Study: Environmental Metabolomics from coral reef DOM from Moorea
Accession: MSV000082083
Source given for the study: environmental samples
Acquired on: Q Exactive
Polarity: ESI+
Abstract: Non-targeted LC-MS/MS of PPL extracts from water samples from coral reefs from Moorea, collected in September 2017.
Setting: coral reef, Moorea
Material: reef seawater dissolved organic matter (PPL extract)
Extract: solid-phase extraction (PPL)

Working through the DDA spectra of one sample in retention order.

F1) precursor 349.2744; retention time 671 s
- ABUNDANT: 317.2477 [C21H33O2+ (loss of CH4O)]
- LESS ABUNDANT: 95.0858 [C7H11+]; 107.0856 [C8H11+]; 109.1011 [C8H13+]; 119.0860 [C9H11+]; 121.1014 [C9H13+]; 133.1013 [C10H13+]; 191.1436 [C13H19O+]; 289.2528 [C20H33O+ (loss of C2H4O2)]; 317.2126
Assignment: Ion formula C22H37O3+; adduct and structure open. (p = 1.00)

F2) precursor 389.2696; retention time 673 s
- ABUNDANT: 119.0859 [C9H11+]; 135.0806 [C9H11O+]; 147.1169 [C11H15+]; 175.1123 [C12H15O+]; 177.1278 [C12H17O+]; 357.2427 [C23H33O3+ (loss of CH4O)]; 389.2676 [C24H37O4+ (precursor)]
- LESS ABUNDANT: 97.0648 [C6H9O+]; 133.1014 [C10H13+]; 161.0966 [C11H13O+]
Assignment: Ion formula C24H37O4+; adduct and structure open. (p = 0.97)

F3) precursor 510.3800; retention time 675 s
- ABUNDANT: 117.0549 [C5H9O3+]
- LESS ABUNDANT: 89.0599; 133.0862; 157.0863 [C8H13O3+]; 161.0813 [C7H13O4+]; 311.1702
- LOW ABUNDANCE: 85.1014 [C6H13+]; 87.0443; 123.0806 [C8H11O+]; 177.1127
Assignment: Ion formula C29H52NO6+; adduct and structure open. Another ion of the same compound would help confirm this. (p = 0.91)

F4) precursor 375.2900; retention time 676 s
- ABUNDANT: 147.1171 [C11H15+]; 343.2641 [C23H35O2+ (loss of CH4O)]
- LESS ABUNDANT: 81.0702 [C6H9+]; 91.0545 [C7H7+]; 107.0858 [C8H11+]; 119.0858 [C9H11+]; 133.1014 [C10H13+]; 145.1015 [C11H13+]; 191.1433 [C13H19O+]; 325.2531 [C23H33O+ (loss of CH6O2)]
Assignment: Ion formula C24H39O3+; adduct and structure open. (p = 1.00)

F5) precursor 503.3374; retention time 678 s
- ABUNDANT: 163.1484 [C12H19+]; 257.2267 [C19H29+]
- LESS ABUNDANT: 95.0857 [C7H11+]; 119.0857 [C9H11+]; 133.1014 [C10H13+]; 147.1170 [C11H15+]; 191.1797 [C14H23+]; 283.2420 [C21H31+]; 301.2528 [C21H33O+]; 399.2901 [C26H39O3+]
Assignment: Ion formula C30H47O6+; adduct and structure open. (p = 1.00)

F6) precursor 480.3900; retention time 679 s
- ABUNDANT: 117.0548 [C5H9O3+]; 480.3887 [C25H54NO7+ (precursor)]
- LESS ABUNDANT: 85.1015 [C6H13+]; 87.0444 [C4H7O2+]; 89.0599; 115.0392 [C5H7O3+]; 133.0859; 161.0813 [C7H13O4+]; 181.0264; 267.1442 [C11H23O7+]
Assignment: Ion C25H54NO7+, likely [M+NH4]+ of C25H50O7; structure open. Class: Carboxylic acids and derivatives. (p = 0.96).
Candidates for C25H50O7 [M+NH4]+, with the chance of each: CCCCCCCCCCCCCCOCCOCCOCCOCCOCC(=O)OC (in silico) 22% | other 78%

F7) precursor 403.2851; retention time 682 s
- ABUNDANT: 115.0392 [C5H7O3+]; 147.1169 [C11H15+]; 161.1328 [C12H17+]; 171.1172 [C13H15+]; 189.1278 [C13H17O+]; 191.1071 [C12H15O2+]; 207.1386 [C13H19O2+]; 287.2004 [C19H27O2+]; 371.2591 [C24H35O3+ (loss of CH4O)]; 403.2848 [C25H39O4+ (precursor)]
Assignment: Ion formula C25H39O4+; adduct and structure open. (p = 0.93)

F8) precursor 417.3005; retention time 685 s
- ABUNDANT: 95.0856 [C7H11+]; 109.1012 [C8H13+]; 119.0860 [C9H11+]; 163.1487 [C12H19+]; 191.1797 [C14H23+]; 301.2523 [C21H33O+]; 367.2639 [C25H35O2+ (loss of CH6O2)]; 385.2753 [C25H37O3+ (loss of CH4O)]; 399.2887 [C26H39O3+ (loss of H2O)]; 417.3004 [C26H41O4+ (precursor)]
Assignment: Ion formula C26H41O4+; adduct and structure open. (p = 1.00)
